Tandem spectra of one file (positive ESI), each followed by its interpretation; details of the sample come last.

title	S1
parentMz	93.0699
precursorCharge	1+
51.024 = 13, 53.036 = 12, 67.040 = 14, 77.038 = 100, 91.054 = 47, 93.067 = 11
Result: Composition C7H9+; not identified further. Eluted at 223 s.
Peak assignments: 51.024 C4H3+ loss of C3H6; 77.038 C6H5+ loss of CH4

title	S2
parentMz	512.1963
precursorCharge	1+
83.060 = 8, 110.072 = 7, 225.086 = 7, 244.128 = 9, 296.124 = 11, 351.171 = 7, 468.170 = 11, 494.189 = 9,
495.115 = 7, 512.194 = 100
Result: Likely formula C19H31N5O10 ([M+Na]+, ion C19H31N5NaO10+). Likely class: Polypeptides. This ion alone may not settle the call. Eluted at 203 s.
Peak assignments: 83.060 C4H7N2+; 110.072 C5H8N3+; 225.086 C8H11N5O3+•; 244.128 C8H19N3NaO4+; 296.124 C13H18N3O5+; 468.170 C17H27N5NaO9+ loss of C2H4O; 512.194 C19H31N5NaO10+ precursor

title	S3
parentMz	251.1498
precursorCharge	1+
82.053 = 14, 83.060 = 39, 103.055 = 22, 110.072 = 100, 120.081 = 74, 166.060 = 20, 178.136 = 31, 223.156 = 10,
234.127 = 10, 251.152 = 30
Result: Composition C12H19N4O2+; not identified further. Likely class: Carboxylic acids and derivatives. Eluted at 197 s.
Peak assignments: 83.060 C4H7N2+; 103.055 C8H7+; 110.072 C5H8N3+; 120.081 C8H10N+; 223.156 C11H19N4O+ loss of CO; 251.152 C12H19N4O2+ precursor

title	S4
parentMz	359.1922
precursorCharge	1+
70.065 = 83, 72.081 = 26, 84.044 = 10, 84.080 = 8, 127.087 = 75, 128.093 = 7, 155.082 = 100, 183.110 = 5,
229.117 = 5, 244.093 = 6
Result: Likely formula C15H26N4O6 ([M+H]+, ion C15H27N4O6+). Likely class: Polypeptides. Eluted at 208 s.
Structure candidates for C15H26N4O6 [M+H]+, most likely first: CC(C)C(NC(=O)C1CCCN1C(=O)CN)C(=O)NC(CO)C(=O)O (in silico) 0.19; other 0.81
Peak assignments: 70.065 C4H8N+; 72.081 C4H10N+; 84.044 C4H6NO+; 127.087 C6H11N2O+; 155.082 C7H11N2O2+; 183.110 C4H15N4O4+; 244.093 C9H14N3O5+

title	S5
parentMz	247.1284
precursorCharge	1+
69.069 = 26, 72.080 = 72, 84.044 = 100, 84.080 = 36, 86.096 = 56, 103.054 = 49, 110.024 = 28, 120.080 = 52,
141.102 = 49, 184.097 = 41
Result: Likely formula C10H18N2O5 ([M+H]+, ion C10H19N2O5+). Likely class: Carboxylic acids and derivatives. Eluted at 218 s.
Peak assignments: 69.069 C5H9+; 72.080 C4H10N+; 84.044 C4H6NO+; 84.080 C5H10N+; 86.096 C5H12N+; 103.054 C8H7+; 110.024 C5H4NO2+; 120.080 C8H10N+; 141.102 C7H13N2O+; 184.097 C9H14NO3+ loss of CH5NO2

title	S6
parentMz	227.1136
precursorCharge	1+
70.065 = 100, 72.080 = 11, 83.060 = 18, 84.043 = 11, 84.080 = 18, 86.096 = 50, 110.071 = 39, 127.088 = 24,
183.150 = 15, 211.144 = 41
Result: Likely formula C9H14N4O3 ([M+H]+, ion C9H15N4O3+). Eluted at 187 s.
Peak assignments: 70.065 C4H8N+; 83.060 C4H7N2+; 84.080 C5H10N+; 86.096 C5H12N+; 110.071 C5H8N3+

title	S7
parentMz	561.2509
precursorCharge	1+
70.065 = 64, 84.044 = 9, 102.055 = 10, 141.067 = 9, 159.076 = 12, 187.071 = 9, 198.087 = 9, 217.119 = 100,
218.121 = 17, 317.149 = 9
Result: Likely formula C22H36N6O11 ([M+H]+, ion C22H37N6O11+). Likely class: Polypeptides. Eluted at 212 s.
Peak assignments: 70.065 C4H8N+; 84.044 C4H6NO+; 102.055 C4H8NO2+; 141.067 C6H9N2O2+; 159.076 C6H11N2O3+; 187.071 C7H11N2O4+; 198.087 C8H12N3O3+; 217.119 C9H17N2O4+

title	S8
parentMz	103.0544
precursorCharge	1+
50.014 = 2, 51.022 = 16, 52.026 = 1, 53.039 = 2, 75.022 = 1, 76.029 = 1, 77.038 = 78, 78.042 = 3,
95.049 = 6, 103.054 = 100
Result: Composition C8H7+; not identified further. Eluted at 217 s.
Peak assignments: 51.022 C4H3+ loss of C4H4; 77.038 C6H5+ loss of C2H2; 103.054 C8H7+ precursor

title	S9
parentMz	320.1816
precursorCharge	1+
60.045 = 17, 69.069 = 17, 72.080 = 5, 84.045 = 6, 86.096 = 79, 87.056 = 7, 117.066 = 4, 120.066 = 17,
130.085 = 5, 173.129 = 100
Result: Likely formula C13H25N3O6 ([M+H]+, ion C13H26N3O6+). Eluted at 258 s.
Structure candidates for C13H25N3O6 [M+H]+, most likely first: Ser-Leu-Thr, CC(C)CC(NC(=O)C(N)CO)C(=O)NC(C(=O)O)C(C)O 0.30; Ser-Ile-Thr, CCC(C)C(NC(=O)C(N)CO)C(=O)NC(C(=O)O)C(C)O 0.12; other 0.58
Peak assignments: 60.045 C2H6NO+; 84.045 C4H6NO+; 86.096 C5H12N+; 87.056 C3H7N2O+; 120.066 C4H10NO3+; 173.129 C8H17N2O2+

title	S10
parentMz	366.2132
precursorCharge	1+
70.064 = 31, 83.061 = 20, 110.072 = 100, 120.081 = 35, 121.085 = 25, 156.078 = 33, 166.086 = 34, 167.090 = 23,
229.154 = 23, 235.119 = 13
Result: Likely formula C17H27N5O4 ([M+H]+, ion C17H28N5O4+). Eluted at 230 s.
Peak assignments: 70.064 C4H8N+; 83.061 C4H7N2+; 110.072 C5H8N3+; 120.081 C8H10N+; 121.085 C5H13O3+; 156.078 C6H10N3O2+; 166.086 C9H12NO2+; 235.119 C11H15N4O2+

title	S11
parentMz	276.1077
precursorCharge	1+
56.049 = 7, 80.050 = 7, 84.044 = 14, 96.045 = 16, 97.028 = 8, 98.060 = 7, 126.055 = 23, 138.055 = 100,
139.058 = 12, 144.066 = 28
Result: Composition C11H18NO7+; not identified further. Likely class: Organooxygen compounds. Eluted at 239 s.
Peak assignments: 56.049 C3H6N+; 80.050 C5H6N+; 84.044 C4H6NO+; 96.045 C5H6NO+; 97.028 C5H5O2+; 98.060 C5H8NO+; 126.055 C6H8NO2+; 138.055 C7H8NO2+; 144.066 C6H10NO3+

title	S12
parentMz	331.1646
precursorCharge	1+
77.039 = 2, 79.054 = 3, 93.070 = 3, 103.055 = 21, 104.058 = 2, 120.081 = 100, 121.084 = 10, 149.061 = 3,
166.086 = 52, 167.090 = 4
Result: Composition C18H23N2O4+; not identified further. Likely class: Carboxylic acids and derivatives. Eluted at 226 s.
Peak assignments: 103.055 C8H7+; 120.081 C8H10N+; 166.086 C9H12NO2+

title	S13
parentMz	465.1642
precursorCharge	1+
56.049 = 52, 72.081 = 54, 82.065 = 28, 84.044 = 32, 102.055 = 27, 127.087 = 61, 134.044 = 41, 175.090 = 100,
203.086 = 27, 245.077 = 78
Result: Likely formula C17H28N4O9S ([M+H]+, ion C17H29N4O9S+). Likely class: Polypeptides. Eluted at 226 s.
Structure candidates for C17H28N4O9S [M+H]+, most likely first: CSCCC(NC(=O)C(C)N)C(=O)NC(CCC(=O)O)C(=O)NC(CC(=O)O)C(=O)O (in silico) 0.17; other 0.83
Peak assignments: 56.049 C3H6N+; 72.081 C4H10N+; 82.065 C5H8N+; 84.044 C4H6NO+; 102.055 C4H8NO2+; 127.087 C6H11N2O+; 175.090 C7H15N2OS+; 245.077 C9H13N2O6+

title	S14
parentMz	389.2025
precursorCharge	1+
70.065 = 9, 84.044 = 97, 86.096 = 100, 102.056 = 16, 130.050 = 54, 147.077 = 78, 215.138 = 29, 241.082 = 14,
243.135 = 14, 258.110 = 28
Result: Likely formula C16H28N4O7 ([M+H]+, ion C16H29N4O7+). Eluted at 202 s.
Structure candidates for C16H28N4O7 [M+H]+, most likely first: Leu-Glu-Gln, CC(C)CC(N)C(=O)NC(CCC(=O)O)C(=O)NC(CCC(N)=O)C(=O)O 0.09; Ile-Glu-Gln, CCC(C)C(N)C(=O)NC(CCC(=O)O)C(=O)NC(CCC(N)=O)C(=O)O 0.06; other 0.85
Peak assignments: 70.065 C4H8N+; 84.044 C4H6NO+; 86.096 C5H12N+; 102.056 C4H8NO2+; 130.050 C5H8NO3+; 147.077 C5H11N2O3+; 241.082 C10H13N2O5+; 243.135 C11H19N2O4+; 258.110 C10H16N3O5+

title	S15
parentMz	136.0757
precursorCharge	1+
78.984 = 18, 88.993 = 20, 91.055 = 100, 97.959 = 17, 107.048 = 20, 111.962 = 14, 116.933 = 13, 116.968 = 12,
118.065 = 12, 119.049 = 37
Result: Composition C8H10NO+; not identified further. Possibly formed in the source. Eluted at 189 s.
Peak assignments: 91.055 C7H7+ loss of CH3NO; 118.065 C8H8N+ loss of H2O; 119.049 C8H7O+ loss of NH3

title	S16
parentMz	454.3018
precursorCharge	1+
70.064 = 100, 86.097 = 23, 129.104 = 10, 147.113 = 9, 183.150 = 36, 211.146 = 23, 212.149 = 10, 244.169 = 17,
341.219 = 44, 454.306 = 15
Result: Likely formula C22H39N5O5 ([M+H]+, ion C22H40N5O5+). Likely class: Polypeptides. Eluted at 223 s.
Structure candidates for C22H39N5O5 [M+H]+, most likely first: CCC(C)C(N)C(=O)N1CCCC1C(=O)N1CCCC1C(=O)NC(CCCCN)C(=O)O (in silico) 0.20; other 0.80
Peak assignments: 70.064 C4H8N+; 86.097 C5H12N+; 147.113 C6H15N2O2+; 183.150 C10H19N2O+; 244.169 C14H20N4+•; 341.219 C16H29N4O4+; 454.306 C22H40N5O5+ precursor

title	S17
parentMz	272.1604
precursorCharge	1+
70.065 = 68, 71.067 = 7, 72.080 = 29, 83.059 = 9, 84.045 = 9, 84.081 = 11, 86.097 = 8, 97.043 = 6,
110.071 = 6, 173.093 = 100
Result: Likely formula C12H21N3O4 ([M+H]+, ion C12H22N3O4+). Likely class: Carboxylic acids and derivatives. Eluted at 192 s.
Structure candidates for C12H21N3O4 [M+H]+, most likely first: Val-Pro-Gly, CC(C)C(N)C(=O)N1CCCC1C(=O)NCC(=O)O 0.46; other 0.54
Peak assignments: 70.065 C4H8N+; 72.080 C4H10N+; 84.045 C4H6NO+; 84.081 C5H10N+; 86.097 C5H12N+; 110.071 C5H8N3+; 173.093 C7H13N2O3+ loss of C5H9NO

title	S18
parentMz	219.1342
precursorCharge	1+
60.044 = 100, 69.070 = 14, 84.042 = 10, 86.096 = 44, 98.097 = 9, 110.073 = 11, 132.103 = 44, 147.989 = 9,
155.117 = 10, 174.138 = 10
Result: Likely formula C9H18N2O4 ([M+H]+, ion C9H19N2O4+). Likely class: Carboxylic acids and derivatives. Eluted at 203 s.
Structure candidates for C9H18N2O4 [M+H]+, most likely first: Serylleucine, CC(C)CC(NC(=O)C(N)CO)C(=O)O 0.43; Ser-Ile, CCC(C)C(NC(=O)C(N)CO)C(=O)O 0.05; other 0.52
Peak assignments: 60.044 C2H6NO+; 69.070 C5H9+; 86.096 C5H12N+; 98.097 C6H12N+; 132.103 C6H14NO2+ loss of C3H5NO2

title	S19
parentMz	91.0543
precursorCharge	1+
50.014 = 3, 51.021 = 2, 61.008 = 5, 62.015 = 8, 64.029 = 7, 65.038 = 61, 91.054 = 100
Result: Composition C7H7+; not identified further. Possibly formed in the source. Eluted at 216 s.
Peak assignments: 65.038 C5H5+ loss of C2H2; 91.054 C7H7+ precursor

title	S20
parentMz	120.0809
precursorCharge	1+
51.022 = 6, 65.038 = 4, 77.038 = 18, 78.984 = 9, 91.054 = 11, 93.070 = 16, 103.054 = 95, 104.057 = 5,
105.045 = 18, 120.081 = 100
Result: Composition C8H10N+; not identified further. Possibly formed in the source. Eluted at 209 s.
Peak assignments: 65.038 C5H5+ loss of C3H5N; 77.038 C6H5+ loss of C2H5N; 91.054 C7H7+ loss of CH3N; 93.070 C7H9+ loss of HCN; 103.054 C8H7+ loss of NH3; 120.081 C8H10N+ precursor

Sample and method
Source: Pseudomonas aeruginosa
MS platform: timsTOF Pro
Preparation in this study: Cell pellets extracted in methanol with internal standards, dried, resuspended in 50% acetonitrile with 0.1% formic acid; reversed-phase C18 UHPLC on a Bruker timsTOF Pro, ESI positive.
This injection: strain: isolate MHH17704; medium: LB medium; time: grown to OD600 about 2; extract: methanol; material: bacterial cell pellet; method: reversed-phase C18 LC-MS, ESI positive, timsTOF Pro
Data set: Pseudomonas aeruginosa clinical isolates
Tags: Pseudomonas aeruginosa
